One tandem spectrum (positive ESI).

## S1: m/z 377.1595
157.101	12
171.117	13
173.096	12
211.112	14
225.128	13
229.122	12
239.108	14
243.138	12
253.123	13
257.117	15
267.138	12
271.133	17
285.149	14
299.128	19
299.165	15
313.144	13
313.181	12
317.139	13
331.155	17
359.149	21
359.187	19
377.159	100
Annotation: Composition C20H25O7+; not identified further. Possibly formed in the source. Eluted at 407 s.
Peaks:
- 377.159 = precursor
- 359.149 = C20H23O6+ (loss of H2O)
- 331.155 = C19H23O5+ (loss of CH2O2)
- 317.139 = C18H21O5+ (loss of C2H4O2)
- 313.144 = C19H21O4+ (loss of CH2O2 + H2O)
- 299.165 = C19H23O3+ (loss of CH2O4)
- 299.128 = C18H19O4+ (loss of C2H6O3)
- 285.149 = C18H21O3+ (loss of C2H4O4)
- 271.133 = C17H19O3+ (loss of C3H6O4)
- 267.138 = C18H19O2+ (loss of C2H6O5)
- 257.117 = C16H17O3+ (loss of C4H8O4)
- 253.123 = C17H17O2+ (loss of C3H8O5)
- 243.138 = C16H19O2+ (loss of C4H6O5)
- 239.108 = C16H15O2+ (loss of C4H10O5)
- 229.122 = C15H17O2+ (loss of C5H8O5)
- 225.128 = C16H17O+ (loss of C4H8O6)
- 211.112 = C15H15O+ (loss of C5H10O6)
- 171.117 = C13H15+
- 157.101 = C12H13+

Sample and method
Source given for the study: environmental samples
Mass spectrometer: Q Exactive
Run details: extract: solid phase extraction (PPL), methanol; method: C18 reverse phase, Q Exactive, positive ESI; material: dissolved organic matter from seawater (PPL extract)
Study: Lab ETNP 2017 and 2018
Keywords: DOM, marine metabolomes
Accession: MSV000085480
